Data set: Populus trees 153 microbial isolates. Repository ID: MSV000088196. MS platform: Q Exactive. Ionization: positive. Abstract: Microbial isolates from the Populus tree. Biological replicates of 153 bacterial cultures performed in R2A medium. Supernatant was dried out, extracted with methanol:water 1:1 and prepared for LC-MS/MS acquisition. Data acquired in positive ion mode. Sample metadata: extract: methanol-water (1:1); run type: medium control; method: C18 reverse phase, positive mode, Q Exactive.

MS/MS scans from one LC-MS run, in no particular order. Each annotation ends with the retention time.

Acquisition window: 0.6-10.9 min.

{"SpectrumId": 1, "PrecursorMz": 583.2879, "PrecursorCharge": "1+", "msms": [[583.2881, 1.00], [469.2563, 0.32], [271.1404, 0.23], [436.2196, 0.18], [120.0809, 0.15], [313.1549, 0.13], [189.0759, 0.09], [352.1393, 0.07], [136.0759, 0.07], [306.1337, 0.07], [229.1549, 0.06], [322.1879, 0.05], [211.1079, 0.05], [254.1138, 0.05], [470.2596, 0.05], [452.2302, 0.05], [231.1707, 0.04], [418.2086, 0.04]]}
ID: Likely formula C29H38N6O7 ([M+H]+, ion C29H39N6O7+). Likely class: Polypeptides. tR 220 s.
Peak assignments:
m/z 136.0759 C8H10NO+
m/z 189.0759 C8H13O5+
m/z 211.1079 C10H15N2O3+
m/z 229.1549 C11H21N2O3+
m/z 231.1707 C11H23N2O3+
m/z 254.1138 C11H16N3O4+
m/z 271.1404 C11H19N4O4+
m/z 306.1337 C16H20NO5+
m/z 313.1549 C18H21N2O3+
m/z 322.1879 C15H24N5O3+
m/z 418.2086 C20H28N5O5+
m/z 436.2196 C20H30N5O6+
m/z 452.2302 C24H30N5O4+
m/z 469.2563 C24H33N6O4+
m/z 583.2881 precursor

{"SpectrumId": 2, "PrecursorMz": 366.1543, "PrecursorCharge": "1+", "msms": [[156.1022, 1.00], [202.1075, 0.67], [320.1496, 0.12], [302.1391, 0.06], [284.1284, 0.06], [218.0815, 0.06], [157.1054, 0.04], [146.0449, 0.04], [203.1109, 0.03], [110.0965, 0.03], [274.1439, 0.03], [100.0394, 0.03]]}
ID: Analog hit: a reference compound | CC(=O)OCC(NC(CC(C)C)C(=O)O)C(=O)O | [M+H]+ | delta +104.0262 | +C7H4O. 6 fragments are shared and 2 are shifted. That gives C18H23NO7 ([M+H]+). Treat the relationship as a lead only. tR 257 s.
Peak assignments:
m/z 100.0394 C4H6NO2+
m/z 110.0965 C7H12N+
m/z 146.0449 C5H8NO4+
m/z 156.1022 C8H14NO2+
m/z 202.1075 C9H16NO4+
m/z 218.0815 C12H12NO3+
m/z 274.1439 C16H20NO3+ loss of C2H4O4
m/z 320.1496 C17H22NO5+ loss of CH2O2

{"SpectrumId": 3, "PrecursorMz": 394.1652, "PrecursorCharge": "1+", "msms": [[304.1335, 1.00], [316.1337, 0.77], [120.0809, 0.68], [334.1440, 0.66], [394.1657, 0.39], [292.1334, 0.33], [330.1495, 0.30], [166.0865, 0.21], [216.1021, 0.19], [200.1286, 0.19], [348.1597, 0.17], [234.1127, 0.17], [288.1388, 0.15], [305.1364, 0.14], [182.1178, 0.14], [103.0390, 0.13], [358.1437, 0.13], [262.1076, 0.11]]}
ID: The ion is C23H24NO5+. tR 267 s.
Peak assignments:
m/z 103.0390 C4H7O3+
m/z 166.0865 C9H12NO2+
m/z 182.1178 C10H16NO2+
m/z 216.1021 C13H14NO2+
m/z 234.1127 C13H16NO3+
m/z 262.1076 C14H16NO4+
m/z 288.1388 C20H18NO+
m/z 292.1334 C19H18NO2+
m/z 304.1335 C20H18NO2+ loss of C3H6O3
m/z 316.1337 C21H18NO2+ loss of C2H6O3
m/z 330.1495 C22H20NO2+ loss of CH2O2 + H2O
m/z 334.1440 C21H20NO3+ loss of C2H4O2
m/z 348.1597 C22H22NO3+ loss of CH2O2
m/z 358.1437 C23H20NO3+ loss of 2 H2O
m/z 394.1657 precursor

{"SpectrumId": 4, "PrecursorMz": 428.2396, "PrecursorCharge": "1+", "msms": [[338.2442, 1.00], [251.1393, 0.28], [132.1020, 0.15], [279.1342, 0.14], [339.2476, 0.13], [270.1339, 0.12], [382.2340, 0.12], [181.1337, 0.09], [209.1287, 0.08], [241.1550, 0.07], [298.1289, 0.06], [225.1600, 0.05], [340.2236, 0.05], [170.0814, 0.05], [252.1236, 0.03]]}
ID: Likely formula C20H33N3O7 ([M+H]+, ion C20H34N3O7+). tR 237 s.
Peak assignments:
m/z 132.1020 C6H14NO2+
m/z 170.0814 C8H12NO3+
m/z 181.1337 C10H17N2O+
m/z 209.1287 C11H17N2O2+
m/z 225.1600 C12H21N2O2+
m/z 241.1550 C12H21N2O3+
m/z 251.1393 C13H19N2O3+
m/z 270.1339 C13H20NO5+
m/z 279.1342 C14H19N2O4+
m/z 298.1289 C14H20NO6+
m/z 338.2442 C18H32N3O3+ loss of C2H2O4
m/z 340.2236 C17H30N3O4+ loss of C3H4O3
m/z 382.2340 C19H32N3O5+ loss of CH2O2

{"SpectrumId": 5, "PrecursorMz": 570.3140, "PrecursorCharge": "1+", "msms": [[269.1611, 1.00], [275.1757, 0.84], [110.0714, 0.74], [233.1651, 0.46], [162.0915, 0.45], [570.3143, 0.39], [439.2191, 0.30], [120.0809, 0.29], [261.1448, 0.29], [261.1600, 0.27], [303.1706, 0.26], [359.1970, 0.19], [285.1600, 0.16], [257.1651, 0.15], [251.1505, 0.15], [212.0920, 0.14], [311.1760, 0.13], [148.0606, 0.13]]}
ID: Likely formula C26H43N5O9 ([M+H]+, ion C26H44N5O9+). tR 200 s.
Peak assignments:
m/z 110.0714 C5H8N3+
m/z 148.0606 C5H10NO4+
m/z 162.0915 C10H12NO+
m/z 212.0920 C10H14NO4+
m/z 233.1651 C14H21N2O+
m/z 251.1505 C12H19N4O2+
m/z 257.1651 C16H21N2O+
m/z 261.1448 C11H21N2O5+
m/z 261.1600 C15H21N2O2+
m/z 269.1611 C12H21N4O3+
m/z 275.1757 C16H23N2O2+
m/z 285.1600 C17H21N2O2+
m/z 303.1706 C17H23N2O3+
m/z 311.1760 C19H23N2O2+
m/z 359.1970 C20H27N2O4+
m/z 439.2191 C20H31N4O7+
m/z 570.3143 precursor

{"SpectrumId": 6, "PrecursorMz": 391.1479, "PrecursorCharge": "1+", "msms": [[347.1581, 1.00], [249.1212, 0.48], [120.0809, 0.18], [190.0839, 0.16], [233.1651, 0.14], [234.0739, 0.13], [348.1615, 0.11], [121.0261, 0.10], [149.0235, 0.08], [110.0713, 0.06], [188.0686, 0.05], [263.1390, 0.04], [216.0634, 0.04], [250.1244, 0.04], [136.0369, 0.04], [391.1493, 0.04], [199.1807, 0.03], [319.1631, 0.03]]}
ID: Likely formula C17H24N2O7 ([M+Na]+, ion C17H24N2NaO7+). tR 239 s.
Peak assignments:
m/z 121.0261 C5H6NaO2+
m/z 149.0235 C8H5O3+
m/z 188.0686 C9H11NNaO2+
m/z 190.0839 C9H13NNaO2+
m/z 233.1651 C14H21N2O+
m/z 234.0739 C10H13NNaO4+
m/z 249.1212 C11H18N2NaO3+
m/z 263.1390 C14H19N2O3+
m/z 347.1581 C16H24N2NaO5+ loss of CO2
m/z 391.1493 precursor

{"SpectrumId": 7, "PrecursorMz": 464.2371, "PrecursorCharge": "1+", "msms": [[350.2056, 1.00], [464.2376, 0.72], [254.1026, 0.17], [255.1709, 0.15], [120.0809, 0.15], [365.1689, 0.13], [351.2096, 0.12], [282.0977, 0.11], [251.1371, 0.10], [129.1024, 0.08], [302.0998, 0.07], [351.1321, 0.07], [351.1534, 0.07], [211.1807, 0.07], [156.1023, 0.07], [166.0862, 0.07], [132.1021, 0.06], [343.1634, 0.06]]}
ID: Likely formula C21H35N3O7 ([M+Na]+, ion C21H35N3NaO7+). Likely class: Carboxylic acids and derivatives. tR 213 s.
Peak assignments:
m/z 132.1021 C6H14NO2+
m/z 156.1023 C8H14NO2+
m/z 166.0862 C9H12NO2+
m/z 211.1807 C12H23N2O+
m/z 251.1371 C11H20N2NaO3+
m/z 254.1026 C12H16NO5+
m/z 255.1709 C13H23N2O3+
m/z 282.0977 C13H16NO6+
m/z 343.1634 C17H24N2NaO4+
m/z 350.2056 C16H29N3NaO4+
m/z 351.1534 C15H24N2NaO6+
m/z 365.1689 C16H26N2NaO6+ loss of C5H9NO
m/z 464.2376 precursor

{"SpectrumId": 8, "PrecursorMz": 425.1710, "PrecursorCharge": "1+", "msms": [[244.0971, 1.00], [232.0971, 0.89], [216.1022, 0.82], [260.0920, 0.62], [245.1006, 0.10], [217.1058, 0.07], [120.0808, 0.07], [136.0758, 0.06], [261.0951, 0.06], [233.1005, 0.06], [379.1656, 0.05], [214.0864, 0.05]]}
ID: The ion is C23H25N2O6+. tR 267 s.
Peak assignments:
m/z 136.0758 C8H10NO+
m/z 214.0864 C13H12NO2+
m/z 216.1022 C13H14NO2+
m/z 232.0971 C13H14NO3+
m/z 244.0971 C14H14NO3+
m/z 260.0920 C14H14NO4+
m/z 379.1656 C22H23N2O4+ loss of CH2O2

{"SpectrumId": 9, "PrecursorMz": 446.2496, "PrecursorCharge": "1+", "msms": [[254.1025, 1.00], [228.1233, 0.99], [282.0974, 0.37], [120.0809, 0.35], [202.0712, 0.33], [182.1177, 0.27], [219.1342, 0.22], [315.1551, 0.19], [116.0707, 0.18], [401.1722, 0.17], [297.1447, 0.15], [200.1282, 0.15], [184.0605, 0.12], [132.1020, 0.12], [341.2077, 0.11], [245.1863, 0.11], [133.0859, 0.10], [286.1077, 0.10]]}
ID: Likely formula C20H35N3O8 ([M+H]+, ion C20H36N3O8+). tR 212 s.
Peak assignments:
m/z 116.0707 C5H10NO2+
m/z 132.1020 C6H14NO2+
m/z 133.0859 C6H13O3+
m/z 182.1177 C10H16NO2+
m/z 184.0605 C8H10NO4+
m/z 200.1282 C10H18NO3+
m/z 202.0712 C8H12NO5+
m/z 219.1342 C9H19N2O4+
m/z 228.1233 C11H18NO4+
m/z 245.1863 C12H25N2O3+
m/z 254.1025 C12H16NO5+
m/z 297.1447 C14H21N2O5+
m/z 315.1551 C14H23N2O6+
m/z 341.2077 C17H29N2O5+

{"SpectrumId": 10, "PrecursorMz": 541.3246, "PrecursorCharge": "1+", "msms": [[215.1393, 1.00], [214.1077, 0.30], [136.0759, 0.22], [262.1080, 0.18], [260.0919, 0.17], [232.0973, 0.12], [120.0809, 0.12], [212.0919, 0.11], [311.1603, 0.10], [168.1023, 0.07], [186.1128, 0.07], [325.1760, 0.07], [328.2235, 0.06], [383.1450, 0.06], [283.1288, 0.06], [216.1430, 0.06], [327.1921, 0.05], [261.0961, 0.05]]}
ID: Likely formula C26H44N4O8 ([M+H]+, ion C26H45N4O8+). tR 242 s.
Peak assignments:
m/z 136.0759 C8H10NO+
m/z 168.1023 C9H14NO2+
m/z 186.1128 C9H16NO3+
m/z 212.0919 C10H14NO4+
m/z 214.1077 C10H16NO4+
m/z 215.1393 C10H19N2O3+
m/z 232.0973 C13H14NO3+
m/z 260.0919 C14H14NO4+
m/z 262.1080 C14H16NO4+
m/z 283.1288 C13H19N2O5+
m/z 311.1603 C15H23N2O5+
m/z 325.1760 C16H25N2O5+
m/z 327.1921 C16H27N2O5+
m/z 328.2235 C16H30N3O4+
m/z 383.1450 C17H23N2O8+

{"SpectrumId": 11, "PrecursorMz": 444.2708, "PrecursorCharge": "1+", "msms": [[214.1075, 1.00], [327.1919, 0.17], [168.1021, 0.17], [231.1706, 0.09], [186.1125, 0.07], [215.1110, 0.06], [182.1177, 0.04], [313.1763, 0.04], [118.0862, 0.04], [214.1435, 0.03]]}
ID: Likely formula C21H37N3O7 ([M+H]+, ion C21H38N3O7+). tR 248 s.
Peak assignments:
m/z 168.1021 C9H14NO2+
m/z 182.1177 C10H16NO2+
m/z 186.1125 C9H16NO3+
m/z 214.1075 C10H16NO4+
m/z 231.1706 C11H23N2O3+
m/z 327.1919 C16H27N2O5+

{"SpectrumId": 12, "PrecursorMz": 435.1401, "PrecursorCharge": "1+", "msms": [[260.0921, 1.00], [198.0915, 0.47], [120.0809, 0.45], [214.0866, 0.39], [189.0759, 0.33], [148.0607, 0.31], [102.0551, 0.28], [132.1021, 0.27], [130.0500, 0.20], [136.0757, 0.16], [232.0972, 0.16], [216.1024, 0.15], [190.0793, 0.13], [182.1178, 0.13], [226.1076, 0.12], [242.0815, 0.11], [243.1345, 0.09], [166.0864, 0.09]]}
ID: Best ion formula, uncertain: C20H23N2O9+. tR 223 s.
Peak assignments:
m/z 102.0551 C4H8NO2+
m/z 130.0500 C5H8NO3+
m/z 132.1021 C6H14NO2+
m/z 136.0757 C8H10NO+
m/z 148.0607 C5H10NO4+
m/z 166.0864 C9H12NO2+
m/z 182.1178 C10H16NO2+
m/z 189.0759 C8H13O5+
m/z 198.0915 C13H12NO+
m/z 214.0866 C13H12NO2+
m/z 216.1024 C13H14NO2+
m/z 226.1076 C11H16NO4+
m/z 232.0972 C13H14NO3+
m/z 242.0815 C14H12NO3+
m/z 260.0921 C14H14NO4+
